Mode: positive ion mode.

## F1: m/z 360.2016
abundant (over 30%): [102.0914 [C5H12NO+], 360.2018 [C17H30NO7+ (precursor)]]
less abundant (10 to 30%): [123.1170 [C9H15+]]
low abundance (up to 10%): [62.0606, 86.0965 [C5H12N+], 103.0948, 232.9293]
Result: C17H30NO7+; most likely C17H29NO7 as [M+H]+. No structure assigned. RT 72 s.
Structure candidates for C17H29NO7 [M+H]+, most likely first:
  CC1(C)CC(OC(=O)CC(CC(=O)O)C(=O)O)CC(C)(C)N1CCO (in silico), p=0.13
  something else, p=0.87

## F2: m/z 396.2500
abundant (over 30%): [110.0713 [C5H8N3+], 396.2491 [C20H34N3O5+ (precursor)]]
less abundant (10 to 30%): [156.0768 [C6H10N3O2+], 350.2440 [C19H32N3O3+ (loss of CH2O2)]]
low abundance (up to 10%): [69.0704 [C5H9+], 72.0812 [C4H10N+], 81.0702 [C6H9+], 87.0441 [C4H7O2+], 95.0603 [C5H7N2+], 111.0745, 112.0870 [C5H10N3+], 113.0592 [C6H9O2+], 115.0388 [C5H7O3+], 116.0697 [C5H10NO2+], 157.0801, 190.8526, 325.0640, 351.2466]
Result: C20H34N3O5+; most likely C20H33N3O5 as [M+H]+. No structure assigned. Class: Carboxylic acids and derivatives. RT 171 s.
Structure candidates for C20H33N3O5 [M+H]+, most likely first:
  O=C(O)CCCCCCCCCCCCC(=O)NC(Cc1cnc[nH]1)C(=O)O (in silico), p=0.20
  something else, p=0.80

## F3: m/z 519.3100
abundant (over 30%): [126.0219 [C2H8NO3S+], 148.0039, 323.2365, 466.2621 [C25H40NO5S+ (loss of 2 H2O + NH3)], 467.2633]
less abundant (10 to 30%): [74.0967 [C4H12N+], 86.0965 [C5H12N+], 159.1166 [C12H15+], 161.1321 [C12H17+], 305.2248, 448.2521 [C25H38NO4S+ (loss of H9NO3)]]
low abundance (up to 10%): [81.0698 [C6H9+], 109.1011 [C8H13+], 133.0860, 267.1710 [C14H23N2O3+], 281.2243, 341.2478 [C23H33O2+], 449.2557]
Result: C25H47N2O7S+; most likely C25H43NO7S as [M+NH4]+. No structure assigned. Class: Steroids and steroid derivatives. RT 168 s.
Structure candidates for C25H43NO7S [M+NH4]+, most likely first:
  CC(CC(=O)NCCS(=O)(=O)O)C1CCC2C3C(O)C(O)C4CC(O)CCC4(C)C3CCC12C (in silico), p=0.16
  CC(CC(=O)NCCS(=O)(=O)O)C1CCC2C3C(O)CC4CC(O)CCC4(C)C3CC(O)C12C, p=0.13
  something else, p=0.71

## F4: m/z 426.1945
abundant (over 30%): [165.0911 [C10H13O2+]]
less abundant (10 to 30%): [203.1066 [C13H15O2+], 283.1679 [C19H23O2+], 301.1790 [C19H25O3+], 426.1940 [C21H32NO6S+ (precursor)]]
low abundance (up to 10%): [81.0700, 93.0697, 95.0856 [C7H11+], 121.1012 [C9H13+], 125.0964 [C8H13O+], 126.0218 [C2H8NO3S+], 149.0960 [C10H13O+], 166.0943, 177.0913 [C11H13O2+], 189.0913, 208.0637 [C7H14NO4S+], 273.1851 [C18H25O2+], 302.1830]
Result: The ion is C21H32NO6S+. RT 201 s.

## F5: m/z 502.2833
abundant (over 30%): [126.0219 [C2H8NO3S+]]
less abundant (10 to 30%): [59.0609, 86.0963 [C5H12N+], 281.2257, 305.2252 [C23H29+], 323.2373 [C23H31O+], 341.2473 [C23H33O2+], 466.2612 [C25H40NO5S+ (loss of 2 H2O)]]
low abundance (up to 10%): [70.0655 [C4H8N+], 72.0810 [C4H10N+], 81.0701 [C6H9+], 120.0805 [C8H10N+], 145.1014 [C11H13+], 147.1170 [C11H15+], 159.1163 [C12H15+], 161.1324 [C12H17+], 173.1326 [C13H17+], 199.1477 [C15H19+]]
Result: C25H44NO7S+; most likely C25H43NO7S as [M+H]+. No structure assigned. Class: Steroids and steroid derivatives. RT 169 s.
Structure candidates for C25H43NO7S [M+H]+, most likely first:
  CC(CC(=O)NCCS(=O)(=O)O)C1CCC2C3C(O)C(O)C4CC(O)CCC4(C)C3CCC12C (in silico), p=0.13
  CC(CC(=O)NCCS(=O)(=O)O)C1CCC2C3C(O)CC4CC(O)CCC4(C)C3CC(O)C12C, p=0.06
  CC12CCC(O)CC1CC(O)C1C2CCC2(C)C(C(CO)CC(=O)NCCS(=O)(=O)O)CCC12 (in silico), p=0.03
  something else, p=0.78

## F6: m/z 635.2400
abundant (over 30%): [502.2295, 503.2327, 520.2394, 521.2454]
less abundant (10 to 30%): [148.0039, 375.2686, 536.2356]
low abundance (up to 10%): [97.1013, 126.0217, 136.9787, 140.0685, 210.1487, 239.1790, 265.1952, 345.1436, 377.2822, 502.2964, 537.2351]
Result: Unknown. RT 209 s.

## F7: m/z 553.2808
abundant (over 30%): [455.3121 [C27H44NaO4+ (loss of H2O4S)], 473.3242 [C27H46NaO5+ (loss of SO3)], 474.3275]
less abundant (10 to 30%): [95.0855 [C7H11+], 107.0855 [C8H11+], 121.1012 [C9H13+], 159.1167 [C12H15+], 456.3145]
low abundance (up to 10%): [81.0700 [C6H9+], 93.0700 [C7H9+], 109.1012 [C8H13+], 119.0855 [C9H11+], 123.1166 [C9H15+], 133.1006 [C10H13+], 147.1166 [C11H15+], 173.1318 [C13H17+], 454.3004, 513.3621]
Result: C27H46NaO8S+; most likely C27H46O8S as [M+Na]+. No structure assigned. Class: Steroids and steroid derivatives. RT 226 s.

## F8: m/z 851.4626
abundant (over 30%): [70.0655 [C4H8N+], 120.0807 [C8H10N+], 141.1022 [C7H13N2O+], 169.0971 [C8H13N2O2+], 413.2773]
less abundant (10 to 30%): [86.0964 [C5H12N+], 245.1855 [C12H25N2O3+], 274.1182 [C14H16N3O3+], 282.1805 [C14H24N3O3+]]
low abundance (up to 10%): [177.1025 [C10H13N2O+], 207.1132 [C11H15N2O2+], 217.0985, 217.1318, 292.1238, 411.2043, 414.2799, 434.9438, 448.7280]
Result: The ion is C43H63N8O10+. RT 204 s.

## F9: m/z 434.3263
abundant (over 30%): [81.0699 [C6H9+], 95.0854 [C7H11+], 119.0856 [C9H11+], 357.2779 [C24H37O2+ (loss of C2H7NO2)], 434.3268 [C26H44NO4+ (precursor)]]
less abundant (10 to 30%): [55.0236, 67.0546 [C5H7+], 109.1016 [C8H13+], 147.1164 [C11H15+], 197.0810 [C10H13O4+], 255.2100 [C19H27+]]
Result: The ion is C26H44NO4+. RT 288 s.

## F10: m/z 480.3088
abundant (over 30%): [339.2894 [C21H39O3+]]
less abundant (10 to 30%): [62.0605 [C2H8NO+], 69.0704 [C5H9+], 81.0700 [C6H9+], 83.0858 [C6H11+], 95.0856 [C7H11+], 126.0217, 165.0916 [C10H13O2+], 340.2929]
low abundance (up to 10%): [57.0704 [C4H9+], 67.0547 [C5H7+], 97.1012 [C7H13+], 109.1013 [C8H13+], 121.1011 [C9H13+], 135.1166 [C10H15+], 149.1327 [C11H17+], 155.0104, 308.2944]
Result: [M+H]+ of LPE 18:1, C23H46NO7P (rule-based lipid annotation). The chain is known only by its carbons and double bonds. RT 310 s.

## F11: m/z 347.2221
abundant (over 30%): [205.1591 [C14H21O+], 223.1694 [C14H23O2+], 311.1991 [C21H27O2+ (loss of 2 H2O)], 329.2110 [C21H29O3+ (loss of H2O)]]
less abundant (10 to 30%): [70.0654, 71.0495 [C4H7O+], 86.0966, 107.0857 [C8H11+], 119.0853 [C9H11+], 121.1013 [C9H13+], 125.0960 [C8H13O+], 126.0219, 135.1169 [C10H15+], 137.0965 [C9H13O+], 145.1012 [C11H13+], 159.1169 [C12H15+], 163.1118 [C11H15O+], 265.1958 [C20H25+ (loss of CH6O4)]]
Result: Formula only (level 4): C21H30O4, [M+H]+. RT 143 s.

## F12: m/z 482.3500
abundant (over 30%): [81.0702 [C6H9+], 95.0855 [C7H11+], 279.2324, 411.2898 [C27H39O3+ (loss of H9NO3)], 429.3006 [C27H41O4+ (loss of 2 H2O + NH3)]]
less abundant (10 to 30%): [67.0547 [C5H7+], 107.0857 [C8H11+], 109.1011 [C8H13+], 126.0217, 133.1012 [C10H13+], 137.1328, 147.1171 [C11H15+], 159.1172 [C12H15+], 161.1327 [C12H17+], 173.1325 [C13H17+], 253.1948 [C19H25+], 412.2914, 430.3031]
Result: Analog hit: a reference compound | CCC1C(O)C2C(CC(O)C3(C)C(C(C)CC(C)C(=O)O)CCC23)C2(C)CCC(O)CC12 | [M+NH4]+ | delta +13.9793 | +O -H2. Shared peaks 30, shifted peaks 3. That gives C27H44O6 ([M+NH4]+). The formula is firmer than the structure. RT 277 s.

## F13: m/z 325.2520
abundant (over 30%): [147.1169 [C11H15+], 325.2524 [C23H33O+ (precursor)]]
less abundant (10 to 30%): [145.1011 [C11H13+]]
low abundance (up to 10%): [67.0546 [C5H7+], 80.8823, 93.0698 [C7H9+], 95.0852 [C7H11+], 107.0852 [C8H11+], 119.0854 [C9H11+], 121.1011 [C9H13+], 149.1324 [C11H17+], 159.1172 [C12H15+], 161.1320 [C12H17+], 165.1279 [C11H17O+], 199.1479 [C15H19+], 213.1629 [C16H21+], 215.1797 [C16H23+], 307.2409 [C23H31+ (loss of H2O)]]
Result: The ion is C23H33O+. RT 289 s.

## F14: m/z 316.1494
abundant (over 30%): [116.0706 [C5H10NO2+], 173.0922 [C7H13N2O3+]]
less abundant (10 to 30%): [70.0655 [C4H8N+], 84.0809 [C5H10N+], 86.0966 [C5H12N+], 128.0705 [C6H10NO2+]]
low abundance (up to 10%): [72.0811 [C4H10N+], 88.0392, 100.0756 [C5H10NO+], 102.0549 [C4H8NO2+], 114.0547, 117.0742, 129.1022 [C6H13N2O+], 130.0860 [C6H12NO2+], 147.1129, 156.0654, 201.0867 [C8H13N2O4+], 215.1400 [C10H19N2O3+]]
Result: C13H22N3O6+; most likely C13H21N3O6 as [M+H]+. No structure assigned. RT 32 s.

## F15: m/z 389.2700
abundant (over 30%): [81.0703 [C6H9+], 107.0856 [C8H11+], 109.1012 [C8H13+], 159.1166 [C12H15+], 353.2478 [C24H33O2+ (loss of 2 H2O)], 371.2592 [C24H35O3+ (loss of H2O)]]
less abundant (10 to 30%): [95.0855 [C7H11+], 105.0701 [C8H9+], 119.0855 [C9H11+], 131.0856 [C10H11+], 133.1013 [C10H13+], 135.1170 [C10H15+], 147.1168 [C11H15+], 167.1066, 179.1071 [C11H15O2+], 201.1636 [C15H21+], 335.2368 [C24H31O+ (loss of 3 H2O)], 354.2502]
Result: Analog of 9-acetyl-17-hydroxy-10,14-dimethyl-20-oxahexacyclo[11.9.0.0<2,10>.0<4,9>.0<14, 19>.0<19,21>]docosane (CC(=O)C12CCCCC1CC1C3CC4OC45CC(O)CCC5(C)C3CCC12C); mass difference +1.9793, +O -CH2. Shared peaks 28, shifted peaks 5. Ion C24H37O4+, neutral C24H36O4. The link is tentative. RT 178 s.

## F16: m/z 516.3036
abundant (over 30%): [72.0812 [C4H10N+], 86.0965 [C5H12N+], 185.1649 [C10H21N2O+]]
less abundant (10 to 30%): [159.0767 [C6H11N2O3+], 187.0711 [C7H11N2O4+], 213.1600 [C11H21N2O2+], 328.1854 [C15H26N3O5+]]
low abundance (up to 10%): [66.9840, 70.0656 [C4H8N+], 74.0601 [C3H8NO+], 82.8820, 156.0770 [C6H10N3O2+], 171.1134 [C8H15N2O2+], 186.1227 [C8H16N3O2+], 377.0785]
Result: C23H42N5O8+; most likely C23H41N5O8 as [M+H]+. No structure assigned. RT 125 s.

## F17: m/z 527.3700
abundant (over 30%): [81.0702 [C6H9+], 95.0857 [C7H11+], 107.0856 [C8H11+], 109.1013 [C8H13+], 119.0856 [C9H11+], 121.1014 [C9H13+], 145.1012 [C11H13+], 149.1324 [C11H17+], 159.1169 [C12H15+], 161.1329 [C12H17+], 175.1485 [C13H19+], 187.1486 [C14H19+], 189.1641 [C14H21+], 201.1646 [C15H21+], 203.1799 [C15H23+], 389.3204 [C29H41+], 407.3322 [C29H43O+], 435.3263 [C30H43O2+ (loss of C3H8O3)]]
Result: The ion is C33H51O5+. Class: Prenol lipids. RT 236 s.
Structure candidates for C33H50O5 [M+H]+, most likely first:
  COC(=O)C12CCC(C)(C)CC1C1=CCC3C4(C)CCC(=O)C(C)(C)C4CCC3(C)C1(COC(C)=O)CC2, p=0.08
  COC(=O)C12CCC(C)(C)CC1C1=CCC3C4(C)CC(OC(C)=O)C(=O)C(C)(C)C4CCC3(C)C1(C)CC2, p=0.04
  C=C(C)C1CCC2(C(=O)OC)CCC3(C)C(CCC4C5(C)CCC(=O)C(C)(COC(C)=O)C5CCC43C)C12, p=0.03
  COC(=O)C12CCC(C)(C)CC1C1=CCC3C4(C)CCC(=O)C(C)(COC(C)=O)C4CCC3(C)C1(C)CC2, p=0.03
  something else, p=0.82

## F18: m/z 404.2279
abundant (over 30%): [224.1646 [C13H22NO2+], 242.1750 [C13H24NO3+], 288.1799 [C14H26NO5+]]
less abundant (10 to 30%): [206.1539 [C13H20NO+], 225.1681, 243.1784, 270.1697 [C14H24NO4+], 404.2278 [C19H34NO8+ (precursor)]]
low abundance (up to 10%): [81.0700 [C6H9+], 95.0856 [C7H11+], 142.1224 [C8H16NO+], 161.1326 [C12H17+], 180.1743 [C12H22N+], 289.1826, 304.1909 [C18H26NO3+], 322.2014 [C18H28NO4+ (loss of CH6O4)], 358.2229 [C18H32NO6+ (loss of CH2O2)], 386.2160 [C19H32NO7+ (loss of H2O)]]
Result: C19H34NO8+; most likely C19H33NO8 as [M+H]+. No structure assigned. RT 145 s.

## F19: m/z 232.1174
abundant (over 30%): [72.0811 [C4H10N+], 85.0286 [C4H5O2+], 86.0965 [C5H12N+], 104.0707 [C4H10NO2+], 111.0441 [C6H7O2+], 129.0546 [C6H9O3+]]
less abundant (10 to 30%): [60.0448 [C2H6NO+], 70.0655 [C4H8N+], 83.0493 [C5H7O+], 84.0809 [C5H10N+], 84.9598, 86.0601 [C4H8NO+], 100.0757 [C5H10NO+], 116.0706 [C5H10NO2+], 128.0706 [C6H10NO2+], 232.1192 [C10H18NO5+ (precursor)]]
low abundance (up to 10%): [84.0448 [C4H6NO+], 101.0790]
Result: Best ion formula, uncertain: C10H18NO5+. RT 21 s.

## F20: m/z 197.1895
abundant (over 30%): [81.0701 [C6H9+], 83.0857 [C6H11+], 95.0856 [C7H11+], 97.1012 [C7H13+], 109.1012 [C8H13+ (loss of C5H12O)], 113.9637, 123.1168 [C9H15+ (loss of C4H10O)], 131.9743]
less abundant (10 to 30%): [55.0547 [C4H7+], 57.0703 [C4H9+], 67.0546 [C5H7+], 69.0702 [C5H9+], 71.0859 [C5H11+], 115.9643, 124.1201, 153.1385, 179.1793 [C13H23+ (loss of H2O)], 197.1888 [C13H25O+ (precursor)]]
Result: The ion is C13H25O+. RT 312 s.

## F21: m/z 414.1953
abundant (over 30%): [126.0219 [C2H8NO3S+], 151.0754 [C9H11O2+], 191.1066 [C12H15O2+]]
less abundant (10 to 30%): [152.0790, 271.1694 [C18H23O2+]]
low abundance (up to 10%): [81.0701 [C6H9+], 95.0858 [C7H11+], 107.0855, 109.1013 [C8H13+], 123.1171, 159.1173, 177.0916 [C11H13O2+], 203.1063 [C13H15O2+], 235.1312, 243.1752, 264.1265 [C11H22NO4S+], 289.1790 [C18H25O3+], 333.2036]
Result: C20H32NO6S+; most likely C20H31NO6S as [M+H]+. No structure assigned. Class: Benzopyrans. RT 203 s.
Structure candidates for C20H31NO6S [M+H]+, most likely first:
  Cc1c(O)cc2c(c1C)OC(C)(CCCC(C)C(=O)NCCS(=O)(=O)O)CC2 (in silico), p=0.21
  something else, p=0.79

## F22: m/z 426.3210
abundant (over 30%): [355.2633 [C24H35O2+ (loss of H9NO3)], 356.2664, 373.2737 [C24H37O3+ (loss of 2 H2O + NH3)]]
less abundant (10 to 30%): [374.2769]
low abundance (up to 10%): [86.0966, 95.0856 [C7H11+], 107.0854 [C8H11+], 119.0855 [C9H11+], 133.1010 [C10H13+], 145.1010 [C11H13+], 147.1166 [C11H15+], 159.1168 [C12H15+], 161.1322 [C12H17+], 199.1480 [C15H19+], 213.1638 [C16H21+], 245.1533, 319.2417, 337.2537 [C24H33O+ (loss of H11NO4)]]
Result: The ion is C24H44NO5+. Class: Steroids and steroid derivatives. RT 223 s.

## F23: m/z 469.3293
abundant (over 30%): [95.0855 [C7H11+], 107.0856 [C8H11+], 109.1012 [C8H13+], 119.0853 [C9H11+], 121.1013 [C9H13+], 135.1169 [C10H15+], 147.1167 [C11H15+], 161.1324 [C12H17+], 173.1322 [C13H17+], 187.1480 [C14H19+], 189.1637 [C14H21+], 191.1796 [C14H23+], 203.1797 [C15H23+], 205.1957 [C15H25+], 233.1523 [C15H21O2+], 447.2412, 465.2567, 469.3353 [C30H45O4+ (precursor)]]
Result: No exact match. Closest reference: 3-O-acetyl-11-hydroxy-beta-boswellic acid, CC(=O)OC1CCC2(C)C(CCC3(C)C2C(O)C=C2C4C(C)C(C)CCC4(C)CCC23C)C1(C)C(=O)O ([M+H-H2O]+ 497.3625), shifted by -28.0313 (-C2H4). (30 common, 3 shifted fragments) Ion formula C30H45O4+. Treat the relationship as a lead only. RT 286 s.

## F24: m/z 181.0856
abundant (over 30%): [93.0699 [C7H9+ (loss of C3H4O3)], 111.9684, 121.0647 [C8H9O+ (loss of C2H4O2)], 135.0804 [C9H11O+ (loss of CH2O2)], 140.0682, 153.0909 [C9H13O2+ (loss of CO)], 181.0857 [C10H13O3+ (precursor)]]
less abundant (10 to 30%): [56.9653, 67.0546 [C5H7+], 79.0544 [C6H7+], 81.0700 [C6H9+], 83.0492 [C5H7O+ (loss of C5H6O2)], 107.0855 [C8H11+ (loss of C2H2O3)], 111.0804 [C7H11O+ (loss of C3H2O2)], 129.9788, 136.0754, 139.0754 [C8H11O2+ (loss of C2H2O)], 164.0705]
Result: The ion is C10H13O3+. RT 152 s.

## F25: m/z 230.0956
abundant (over 30%): [86.0966 [C5H12N+]]
less abundant (10 to 30%): [60.0813 [C3H10N+], 72.0812 [C4H10N+], 116.0709 [C5H10NO2+], 127.0324 [C5H7N2S+], 171.0223 [C6H7N2O2S+ (loss of C3H9N)]]
low abundance (up to 10%): [69.0702 [C5H9+], 70.0655 [C4H8N+], 84.0808 [C5H10N+], 84.9600, 111.0554 [C5H7N2O+], 129.1022 [C6H13N2O+], 130.0861 [C6H12NO2+], 147.1131, 153.0117 [C6H5N2OS+ (loss of C3H11NO)], 187.1436, 192.9102, 230.0962 [C9H16N3O2S+ (precursor)]]
Result: The ion is C9H16N3O2S+. RT 39 s.
Structure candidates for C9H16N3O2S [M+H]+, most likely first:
  Ergothioneine, C[N+](C)(C)C(Cc1c[nH]c(=S)[nH]1)C(=O)O, p=0.18
  something else, p=0.82

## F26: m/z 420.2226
abundant (over 30%): [240.1593 [C13H22NO3+], 258.1702 [C13H24NO4+], 420.2213 [C19H34NO9+ (precursor)]]
less abundant (10 to 30%): [70.0655 [C4H8N+], 86.0965 [C5H12N+], 120.0807 [C8H10N+], 142.1225 [C8H16NO+], 156.1382 [C9H18NO+], 188.1282 [C9H18NO3+], 222.1491 [C13H20NO2+], 268.1541 [C14H22NO4+], 286.1651 [C14H24NO5+], 304.1752 [C14H26NO6+], 402.2119 [C19H32NO8+ (loss of H2O)]]
low abundance (up to 10%): [72.0809 [C4H10N+], 84.0807 [C5H10N+], 241.1628, 338.1955 [C18H28NO5+ (loss of CH6O4)]]
Result: The ion is best explained as C19H34NO9+. RT 123 s.

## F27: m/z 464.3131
abundant (over 30%): [292.2993 [C20H38N+], 310.3097 [C20H40NO+], 464.3135 [C23H47NO6P+ (precursor)]]
less abundant (10 to 30%): [81.0701 [C6H9+], 84.0810 [C5H10N+], 95.0855 [C7H11+], 293.3026, 311.3131, 446.3031 [C23H45NO5P+ (loss of H2O)]]
low abundance (up to 10%): [67.0546 [C5H7+], 69.0702 [C5H9+], 83.0856 [C6H11+], 98.9842 [H4O4P+], 109.1011 [C8H13+], 155.0103 [C3H8O5P+], 173.0209 [C3H10O6P+], 390.2770 [C20H41NO4P+ (loss of C3H6O2)], 447.3025]
Result: C23H47NO6P+; most likely C23H46NO6P as [M+H]+. No structure assigned. Class: Glycerophospholipids. RT 317 s.
Structure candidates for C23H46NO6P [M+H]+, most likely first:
  CCCCCC=CCC=CCCCCCCCCNCCOP(=O)(O)OCC(O)CO (in silico), p=0.13
  something else, p=0.87

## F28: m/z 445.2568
abundant (over 30%): [445.2560 [C24H38NaO6+ (precursor)]]
less abundant (10 to 30%): [427.2465 [C24H36NaO5+ (loss of H2O)]]
low abundance (up to 10%): [62.9827, 81.0702 [C6H9+], 95.0861 [C7H11+], 107.0858 [C8H11+], 109.1012 [C8H13+], 111.0807 [C7H11O+], 119.0856 [C9H11+], 135.1165 [C10H15+], 217.1609, 271.2057 [C19H27O+], 405.1681, 427.3148]
Result: The ion is C24H38NaO6+. This ion alone may not settle the call. RT 253 s.

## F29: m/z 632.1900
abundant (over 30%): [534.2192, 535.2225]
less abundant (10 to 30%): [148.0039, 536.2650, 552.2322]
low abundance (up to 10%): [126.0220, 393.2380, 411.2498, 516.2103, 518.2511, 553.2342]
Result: Unknown. RT 177 s.

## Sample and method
Species: Mus musculus
MS platform: Q Exactive
Preparation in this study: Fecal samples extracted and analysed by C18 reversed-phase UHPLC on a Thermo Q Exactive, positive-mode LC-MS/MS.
Run details: treatment: sleep disruption; time: before sleep disruption; latitude and longitude as deposited: 42.06 N, 87.67 W; material: feces; method: C18 RP UHPLC, Q Exactive, positive mode; medium: high-fat diet; strain: C57BL/6N
Study: ONR MouseStudy
Tags: Sleep Disruption
Repository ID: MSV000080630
